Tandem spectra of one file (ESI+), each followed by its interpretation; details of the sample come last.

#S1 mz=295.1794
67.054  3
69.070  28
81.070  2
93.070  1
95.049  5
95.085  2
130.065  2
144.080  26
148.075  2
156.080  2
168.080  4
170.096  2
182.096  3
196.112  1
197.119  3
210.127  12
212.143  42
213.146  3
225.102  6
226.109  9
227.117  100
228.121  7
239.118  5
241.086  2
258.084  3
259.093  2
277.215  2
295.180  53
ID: Likely formula C19H22N2O ([M+H]+, ion C19H23N2O+). Eluted at 4.7 min.
Fragment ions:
- m/z 69.070 C5H9+
- m/z 95.049 C6H7O+
- m/z 144.080 C10H10N+
- m/z 168.080 C12H10N+
- m/z 210.127 C15H16N+
- m/z 212.143 C15H18N+
- m/z 225.102 C14H13N2O+
- m/z 227.117 C14H15N2O+
- m/z 239.118 C15H15N2O+
- m/z 295.180 precursor

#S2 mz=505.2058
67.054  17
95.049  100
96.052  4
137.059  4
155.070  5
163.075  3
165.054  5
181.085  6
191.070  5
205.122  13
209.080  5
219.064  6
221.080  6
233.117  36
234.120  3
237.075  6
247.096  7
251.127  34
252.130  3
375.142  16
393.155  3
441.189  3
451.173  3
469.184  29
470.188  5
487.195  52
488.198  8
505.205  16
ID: Composition C26H33O10+; not identified further. Eluted at 4.6 min.
Fragment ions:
- m/z 67.054 C5H7+
- m/z 95.049 C6H7O+
- m/z 155.070 C8H11O3+
- m/z 165.054 C9H9O3+
- m/z 181.085 C10H13O3+
- m/z 191.070 C11H11O3+
- m/z 205.122 C13H17O2+
- m/z 209.080 C11H13O4+
- m/z 219.064 C12H11O4+
- m/z 221.080 C12H13O4+
- m/z 233.117 C14H17O3+
- m/z 237.075 C12H13O5+
- m/z 247.096 C14H15O4+
- m/z 251.127 C14H19O4+
- m/z 375.142 C20H23O7+
- m/z 469.184 C26H29O8+
- m/z 487.195 C26H31O9+
- m/z 505.205 precursor

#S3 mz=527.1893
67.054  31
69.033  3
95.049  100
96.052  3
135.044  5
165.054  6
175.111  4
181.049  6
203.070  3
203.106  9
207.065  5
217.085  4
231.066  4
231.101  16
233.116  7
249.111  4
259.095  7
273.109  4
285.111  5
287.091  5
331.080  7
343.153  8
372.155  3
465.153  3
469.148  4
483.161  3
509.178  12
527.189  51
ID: Composition C28H31O10+; not identified further. Eluted at 4.6 min.
Fragment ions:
- m/z 67.054 C5H7+
- m/z 95.049 C6H7O+
- m/z 135.044 C8H7O2+
- m/z 165.054 C9H9O3+
- m/z 175.111 C12H15O+
- m/z 181.049 C9H9O4+
- m/z 203.106 C13H15O2+
- m/z 207.065 C11H11O4+
- m/z 231.101 C14H15O3+
- m/z 233.116 C14H17O3+
- m/z 259.095 C15H15O4+
- m/z 285.111 C17H17O4+
- m/z 287.091 C16H15O5+
- m/z 331.080 C17H15O7+
- m/z 343.153 C20H23O5+
- m/z 509.178 C28H29O9+
- m/z 527.189 precursor

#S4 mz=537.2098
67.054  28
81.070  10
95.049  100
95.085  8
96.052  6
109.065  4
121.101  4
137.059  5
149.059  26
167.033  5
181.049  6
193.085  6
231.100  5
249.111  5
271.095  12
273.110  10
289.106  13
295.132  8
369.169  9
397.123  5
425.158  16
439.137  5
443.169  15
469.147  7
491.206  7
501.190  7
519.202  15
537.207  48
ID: Composition C30H33O9+; not identified further. Eluted at 4.7 min.
Fragment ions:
- m/z 67.054 C5H7+
- m/z 81.070 C6H9+
- m/z 95.049 C6H7O+
- m/z 95.085 C7H11+
- m/z 109.065 C7H9O+
- m/z 121.101 C9H13+
- m/z 137.059 C8H9O2+
- m/z 149.059 C9H9O2+
- m/z 167.033 C8H7O4+
- m/z 181.049 C9H9O4+
- m/z 193.085 C11H13O3+
- m/z 231.100 C14H15O3+
- m/z 249.111 C14H17O4+
- m/z 271.095 C16H15O4+
- m/z 273.110 C16H17O4+
- m/z 289.106 C16H17O5+
- m/z 295.132 C19H19O3+
- m/z 369.169 C22H25O5+
- m/z 425.158 C24H25O7+
- m/z 439.137 C24H23O8+
- m/z 443.169 C24H27O8+
- m/z 469.147 C25H25O9+
- m/z 491.206 C29H31O7+
- m/z 501.190 C30H29O7+
- m/z 519.202 C30H31O8+
- m/z 537.207 precursor

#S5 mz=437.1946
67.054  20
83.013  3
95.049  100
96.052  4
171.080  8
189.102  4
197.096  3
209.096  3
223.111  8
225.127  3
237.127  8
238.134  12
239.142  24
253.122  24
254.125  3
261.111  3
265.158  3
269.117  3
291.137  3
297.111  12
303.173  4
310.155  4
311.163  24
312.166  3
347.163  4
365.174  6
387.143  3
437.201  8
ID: Precursor ion composition C26H29O6+; no structure assigned. Eluted at 4.7 min.
Fragment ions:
- m/z 67.054 C5H7+
- m/z 95.049 C6H7O+
- m/z 171.080 C12H11O+
- m/z 223.111 C16H15O+
- m/z 237.127 C17H17O+
- m/z 238.134 C17H18O+•
- m/z 239.142 C17H19O+
- m/z 253.122 C17H17O2+
- m/z 297.111 C18H17O4+
- m/z 303.173 C22H23O+
- m/z 311.163 C20H23O3+
- m/z 347.163 C23H23O3+
- m/z 365.174 C23H25O4+

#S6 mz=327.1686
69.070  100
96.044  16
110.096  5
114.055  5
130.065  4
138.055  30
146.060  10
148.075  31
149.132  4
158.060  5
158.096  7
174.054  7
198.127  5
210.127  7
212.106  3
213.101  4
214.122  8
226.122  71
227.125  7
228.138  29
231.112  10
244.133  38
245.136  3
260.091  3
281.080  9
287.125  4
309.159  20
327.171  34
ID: Likely formula C19H22N2O3 ([M+H]+, ion C19H23N2O3+). Eluted at 4.5 min.
Fragment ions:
- m/z 69.070 C5H9+
- m/z 96.044 C5H6NO+
- m/z 110.096 C7H12N+
- m/z 114.055 C5H8NO2+
- m/z 138.055 C7H8NO2+
- m/z 146.060 C9H8NO+
- m/z 148.075 C9H10NO+
- m/z 158.060 C10H8NO+
- m/z 158.096 C11H12N+
- m/z 174.054 C10H8NO2+
- m/z 198.127 C14H16N+
- m/z 210.127 C15H16N+
- m/z 214.122 C14H16NO+
- m/z 226.122 C15H16NO+
- m/z 228.138 C15H18NO+
- m/z 231.112 C13H15N2O2+
- m/z 244.133 C15H18NO2+
- m/z 309.159 C19H21N2O2+
- m/z 327.171 precursor

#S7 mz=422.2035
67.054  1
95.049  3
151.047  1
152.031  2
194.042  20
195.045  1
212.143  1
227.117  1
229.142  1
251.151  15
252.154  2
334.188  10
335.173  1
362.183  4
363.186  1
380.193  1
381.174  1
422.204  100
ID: Likely formula C22H29N3O4 ([M+Na]+, ion C22H29N3NaO4+). Class: Carboxylic acids and derivatives. Eluted at 4.5 min.
Fragment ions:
- m/z 67.054 C5H7+
- m/z 95.049 C6H7O+
- m/z 151.047 C5H8N2NaO2+
- m/z 152.031 C5H7NNaO3+
- m/z 194.042 C7H9NNaO4+
- m/z 212.143 C15H18N+
- m/z 227.117 C14H15N2O+
- m/z 251.151 C15H20N2Na+
- m/z 334.188 C19H25N3NaO+
- m/z 335.173 C19H24N2NaO2+
- m/z 362.183 C20H25N3NaO2+
- m/z 380.193 C20H27N3NaO3+
- m/z 422.204 precursor
Chance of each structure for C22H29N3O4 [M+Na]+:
- C=CC(C)(C)c1[nH]c2ccccc2c1CCNC(=O)CCC(NC(C)=O)C(=O)O (in silico) (0.18)
- other (0.82)

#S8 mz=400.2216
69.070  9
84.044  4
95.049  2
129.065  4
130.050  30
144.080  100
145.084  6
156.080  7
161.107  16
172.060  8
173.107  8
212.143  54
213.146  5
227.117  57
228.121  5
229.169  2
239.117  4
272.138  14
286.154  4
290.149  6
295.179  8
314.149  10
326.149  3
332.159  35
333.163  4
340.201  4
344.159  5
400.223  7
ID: Likely formula C22H29N3O4 ([M+H]+, ion C22H30N3O4+). Eluted at 4.5 min.
Fragment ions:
- m/z 69.070 C5H9+
- m/z 84.044 C4H6NO+
- m/z 130.050 C5H8NO3+
- m/z 144.080 C10H10N+
- m/z 156.080 C11H10N+
- m/z 161.107 C10H13N2+
- m/z 172.060 C7H10NO4+
- m/z 173.107 C11H13N2+
- m/z 212.143 C15H18N+
- m/z 227.117 C14H15N2O+
- m/z 272.138 C15H18N3O2+
- m/z 290.149 C15H20N3O3+
- m/z 295.179 C19H23N2O+
- m/z 314.149 C17H20N3O3+
- m/z 332.159 C17H22N3O4+
- m/z 340.201 C20H26N3O2+
- m/z 344.159 C18H22N3O4+
- m/z 400.223 precursor
Chance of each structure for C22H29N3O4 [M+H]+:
- C=CC(C)(C)c1[nH]c2ccccc2c1CCNC(=O)CCC(NC(C)=O)C(=O)O (in silico) (0.16)
- other (0.84)

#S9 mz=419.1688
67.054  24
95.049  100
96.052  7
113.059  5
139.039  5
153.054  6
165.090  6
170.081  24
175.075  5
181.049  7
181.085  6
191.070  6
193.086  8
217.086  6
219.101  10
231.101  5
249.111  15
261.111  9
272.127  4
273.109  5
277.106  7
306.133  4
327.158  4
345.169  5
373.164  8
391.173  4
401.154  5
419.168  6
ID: Composition C22H27O8+; not identified further. Eluted at 4.6 min.
Fragment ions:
- m/z 67.054 C5H7+
- m/z 95.049 C6H7O+
- m/z 113.059 C6H9O2+
- m/z 139.039 C7H7O3+
- m/z 153.054 C8H9O3+
- m/z 165.090 C10H13O2+
- m/z 175.075 C11H11O2+
- m/z 181.049 C9H9O4+
- m/z 181.085 C10H13O3+
- m/z 191.070 C11H11O3+
- m/z 193.086 C11H13O3+
- m/z 217.086 C13H13O3+
- m/z 219.101 C13H15O3+
- m/z 231.101 C14H15O3+
- m/z 249.111 C14H17O4+
- m/z 261.111 C15H17O4+
- m/z 277.106 C15H17O5+
- m/z 327.158 C20H23O4+
- m/z 345.169 C20H25O5+
- m/z 373.164 C21H25O6+
- m/z 391.173 C21H27O7+
- m/z 419.168 precursor

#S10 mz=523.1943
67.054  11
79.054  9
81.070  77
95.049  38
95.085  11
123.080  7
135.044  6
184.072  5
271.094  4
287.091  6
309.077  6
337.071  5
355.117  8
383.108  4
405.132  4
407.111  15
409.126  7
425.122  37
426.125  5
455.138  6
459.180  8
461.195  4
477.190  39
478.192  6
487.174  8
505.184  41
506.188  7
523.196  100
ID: Tentative composition C29H31O9+. Eluted at 4.6 min.
Fragment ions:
- m/z 67.054 C5H7+
- m/z 79.054 C6H7+
- m/z 81.070 C6H9+
- m/z 95.049 C6H7O+
- m/z 95.085 C7H11+
- m/z 123.080 C8H11O+
- m/z 135.044 C8H7O2+
- m/z 287.091 C16H15O5+
- m/z 355.117 C20H19O6+
- m/z 405.132 C24H21O6+
- m/z 407.111 C23H19O7+
- m/z 409.126 C23H21O7+
- m/z 425.122 C23H21O8+
- m/z 459.180 C28H27O6+
- m/z 461.195 C28H29O6+
- m/z 477.190 C28H29O7+
- m/z 487.174 C29H27O7+
- m/z 505.184 C29H29O8+
- m/z 523.196 precursor

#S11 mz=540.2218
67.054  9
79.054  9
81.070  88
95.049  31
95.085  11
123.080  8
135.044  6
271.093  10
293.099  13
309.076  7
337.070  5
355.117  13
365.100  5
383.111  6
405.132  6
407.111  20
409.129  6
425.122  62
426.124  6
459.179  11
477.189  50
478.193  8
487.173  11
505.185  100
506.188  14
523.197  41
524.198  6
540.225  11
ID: Likely formula C29H30O9 ([M+NH4]+, ion C29H34NO9+). Eluted at 4.5 min.
Fragment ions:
- m/z 67.054 C5H7+
- m/z 79.054 C6H7+
- m/z 81.070 C6H9+
- m/z 95.049 C6H7O+
- m/z 95.085 C7H11+
- m/z 123.080 C8H11O+
- m/z 135.044 C8H7O2+
- m/z 309.076 C18H13O5+
- m/z 337.070 C19H13O6+
- m/z 355.117 C20H19O6+
- m/z 365.100 C21H17O6+
- m/z 383.111 C21H19O7+
- m/z 405.132 C24H21O6+
- m/z 407.111 C23H19O7+
- m/z 425.122 C23H21O8+
- m/z 459.179 C28H27O6+
- m/z 477.189 C28H29O7+
- m/z 487.173 C29H27O7+
- m/z 505.185 C29H29O8+
- m/z 523.197 C29H31O9+
- m/z 540.225 precursor

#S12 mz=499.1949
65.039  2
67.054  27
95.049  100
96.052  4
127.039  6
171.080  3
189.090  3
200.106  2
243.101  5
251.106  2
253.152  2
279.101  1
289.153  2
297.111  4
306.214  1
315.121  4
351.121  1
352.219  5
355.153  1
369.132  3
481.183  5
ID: Tentative composition C27H31O9+. Eluted at 4.5 min.
Fragment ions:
- m/z 67.054 C5H7+
- m/z 95.049 C6H7O+
- m/z 127.039 C6H7O3+
- m/z 243.101 C15H15O3+
- m/z 297.111 C18H17O4+
- m/z 481.183 C27H29O8+

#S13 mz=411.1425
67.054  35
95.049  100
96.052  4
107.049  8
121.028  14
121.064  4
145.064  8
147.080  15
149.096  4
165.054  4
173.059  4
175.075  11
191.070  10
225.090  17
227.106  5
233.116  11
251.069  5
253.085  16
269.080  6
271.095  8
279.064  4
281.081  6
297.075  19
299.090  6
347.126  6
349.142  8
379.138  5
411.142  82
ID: Composition C23H23O7+; not identified further. Eluted at 4.7 min.
Fragment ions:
- m/z 67.054 C5H7+
- m/z 95.049 C6H7O+
- m/z 107.049 C7H7O+
- m/z 121.028 C7H5O2+
- m/z 121.064 C8H9O+
- m/z 145.064 C10H9O+
- m/z 147.080 C10H11O+
- m/z 149.096 C10H13O+
- m/z 165.054 C9H9O3+
- m/z 173.059 C11H9O2+
- m/z 175.075 C11H11O2+
- m/z 191.070 C11H11O3+
- m/z 225.090 C15H13O2+
- m/z 227.106 C15H15O2+
- m/z 233.116 C14H17O3+
- m/z 251.069 C16H11O3+
- m/z 253.085 C16H13O3+
- m/z 269.080 C16H13O4+
- m/z 271.095 C16H15O4+
- m/z 279.064 C17H11O4+
- m/z 281.081 C17H13O4+
- m/z 297.075 C17H13O5+
- m/z 299.090 C17H15O5+
- m/z 347.126 C22H19O4+
- m/z 349.142 C22H21O4+
- m/z 411.142 precursor

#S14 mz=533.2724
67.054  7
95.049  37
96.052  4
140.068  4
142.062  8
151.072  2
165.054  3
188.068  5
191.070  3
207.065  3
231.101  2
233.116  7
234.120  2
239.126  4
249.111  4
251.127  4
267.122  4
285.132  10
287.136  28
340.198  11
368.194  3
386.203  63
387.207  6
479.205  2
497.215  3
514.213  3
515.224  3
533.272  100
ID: Likely formula C28H38N4O5 ([M+Na]+, ion C28H38N4NaO5+). Eluted at 4.7 min.
Fragment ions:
- m/z 67.054 C5H7+
- m/z 95.049 C6H7O+
- m/z 140.068 C5H11NNaO2+
- m/z 142.062 C8H9NNa+
- m/z 165.054 C9H9O3+
- m/z 188.068 C9H11NNaO2+
- m/z 191.070 C11H11O3+
- m/z 207.065 C11H11O4+
- m/z 233.116 C14H17O3+
- m/z 285.132 C13H18N4NaO2+
- m/z 287.136 C14H20N2NaO3+
- m/z 340.198 C18H27N3NaO2+
- m/z 368.194 C19H27N3NaO3+
- m/z 386.203 C19H29N3NaO4+
- m/z 533.272 precursor
Chance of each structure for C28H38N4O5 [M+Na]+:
- Bilaid A, CC(C)C(NC(=O)C(N)Cc1ccccc1)C(=O)NC(C(=O)NC(Cc1ccccc1)C(=O)O)C(C)C (0.10)
- CC(C)C(N)C(=O)NC(Cc1ccccc1)C(=O)NC(C(=O)NC(Cc1ccccc1)C(=O)O)C(C)C (in silico) (0.03)
- other (0.87)

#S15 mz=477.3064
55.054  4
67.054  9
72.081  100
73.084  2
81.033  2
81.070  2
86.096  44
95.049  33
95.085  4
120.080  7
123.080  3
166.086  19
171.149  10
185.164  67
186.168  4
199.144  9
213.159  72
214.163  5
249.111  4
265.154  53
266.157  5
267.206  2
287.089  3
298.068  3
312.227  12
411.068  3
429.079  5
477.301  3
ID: Likely formula C25H40N4O5 ([M+H]+, ion C25H41N4O5+). Class: Polypeptides. Eluted at 4.5 min.
Fragment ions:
- m/z 55.054 C4H7+
- m/z 67.054 C5H7+
- m/z 72.081 C4H10N+
- m/z 86.096 C5H12N+
- m/z 95.049 C6H7O+
- m/z 120.080 C8H10N+
- m/z 166.086 C9H12NO2+
- m/z 171.149 C9H19N2O+
- m/z 185.164 C10H21N2O+
- m/z 199.144 C10H19N2O2+
- m/z 213.159 C11H21N2O2+
- m/z 265.154 C14H21N2O3+
- m/z 312.227 C16H30N3O3+
- m/z 477.301 precursor
Chance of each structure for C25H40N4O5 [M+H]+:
- CCC(C)C(N)C(=O)NC(C(=O)NC(C(=O)NC(Cc1ccccc1)C(=O)O)C(C)C)C(C)C (in silico) (0.19)
- CC(C)CC(N)C(=O)NC(C(=O)NC(C(=O)NC(Cc1ccccc1)C(=O)O)C(C)C)C(C)C (in silico) (0.03)
- other (0.78)

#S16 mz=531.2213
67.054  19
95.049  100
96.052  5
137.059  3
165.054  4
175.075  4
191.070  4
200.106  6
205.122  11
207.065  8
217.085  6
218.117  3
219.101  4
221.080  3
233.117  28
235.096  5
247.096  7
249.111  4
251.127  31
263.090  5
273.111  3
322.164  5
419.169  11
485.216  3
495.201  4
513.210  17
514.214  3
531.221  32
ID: Composition C28H35O10+; not identified further. Eluted at 4.5 min.
Fragment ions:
- m/z 67.054 C5H7+
- m/z 95.049 C6H7O+
- m/z 165.054 C9H9O3+
- m/z 191.070 C11H11O3+
- m/z 205.122 C13H17O2+
- m/z 207.065 C11H11O4+
- m/z 217.085 C13H13O3+
- m/z 233.117 C14H17O3+
- m/z 235.096 C13H15O4+
- m/z 247.096 C14H15O4+
- m/z 251.127 C14H19O4+
- m/z 263.090 C14H15O5+
- m/z 419.169 C22H27O8+
- m/z 495.201 C28H31O8+
- m/z 513.210 C28H33O9+
- m/z 531.221 precursor

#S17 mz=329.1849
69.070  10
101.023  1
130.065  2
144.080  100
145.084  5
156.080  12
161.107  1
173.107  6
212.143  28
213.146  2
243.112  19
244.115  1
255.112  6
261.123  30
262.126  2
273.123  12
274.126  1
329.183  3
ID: Likely formula C19H24N2O3 ([M+H]+, ion C19H25N2O3+). Class: Indoles and derivatives. Eluted at 4.7 min.
Fragment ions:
- m/z 69.070 C5H9+
- m/z 144.080 C10H10N+
- m/z 156.080 C11H10N+
- m/z 173.107 C11H13N2+
- m/z 212.143 C15H18N+
- m/z 243.112 C14H15N2O2+
- m/z 255.112 C15H15N2O2+
- m/z 261.123 C14H17N2O3+
- m/z 273.123 C15H17N2O3+
- m/z 329.183 precursor

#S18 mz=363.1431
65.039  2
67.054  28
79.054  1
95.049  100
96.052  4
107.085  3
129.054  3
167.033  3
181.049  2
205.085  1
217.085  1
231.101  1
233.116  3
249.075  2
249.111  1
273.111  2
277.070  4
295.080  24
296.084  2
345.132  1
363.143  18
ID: Composition C19H23O7+; not identified further. Eluted at 4.7 min.
Fragment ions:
- m/z 67.054 C5H7+
- m/z 95.049 C6H7O+
- m/z 277.070 C14H13O6+
- m/z 295.080 C14H15O7+
- m/z 363.143 precursor

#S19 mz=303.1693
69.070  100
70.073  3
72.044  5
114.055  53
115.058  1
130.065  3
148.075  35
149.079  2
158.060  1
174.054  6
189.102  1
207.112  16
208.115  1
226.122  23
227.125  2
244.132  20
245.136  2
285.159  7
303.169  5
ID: Composition C17H23N2O3+; not identified further. Eluted at 4.6 min.
Fragment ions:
- m/z 69.070 C5H9+
- m/z 72.044 C3H6NO+
- m/z 114.055 C5H8NO2+
- m/z 148.075 C9H10NO+
- m/z 174.054 C10H8NO2+
- m/z 207.112 C11H15N2O2+
- m/z 226.122 C15H16NO+
- m/z 244.132 C15H18NO2+
- m/z 285.159 C17H21N2O2+
- m/z 303.169 precursor

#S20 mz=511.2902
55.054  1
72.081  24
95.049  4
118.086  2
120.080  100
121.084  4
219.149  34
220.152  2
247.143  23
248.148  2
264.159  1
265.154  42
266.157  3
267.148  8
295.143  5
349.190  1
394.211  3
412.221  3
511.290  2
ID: Likely formula C28H38N4O5 ([M+H]+, ion C28H39N4O5+). Class: Polypeptides. Eluted at 4.6 min.
Fragment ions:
- m/z 72.081 C4H10N+
- m/z 120.080 C8H10N+
- m/z 219.149 C13H19N2O+
- m/z 247.143 C14H19N2O2+
- m/z 265.154 C14H21N2O3+
- m/z 267.148 C17H19N2O+
- m/z 295.143 C18H19N2O2+
- m/z 511.290 precursor
Chance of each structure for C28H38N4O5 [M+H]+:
- CC(C)C(N)C(=O)NC(Cc1ccccc1)C(=O)NC(Cc1ccccc1)C(=O)NC(C(=O)O)C(C)C (in silico) (0.20)
- Bilaid A, CC(C)C(NC(=O)C(N)Cc1ccccc1)C(=O)NC(C(=O)NC(Cc1ccccc1)C(=O)O)C(C)C (0.05)
- other (0.75)

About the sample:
Study organism: Alternaria
Mass spectrometer: Q Exactive
Sample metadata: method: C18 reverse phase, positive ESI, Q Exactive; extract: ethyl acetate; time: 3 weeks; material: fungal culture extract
Data set: Chemical and Genetic Fungal Diversity
MassIVE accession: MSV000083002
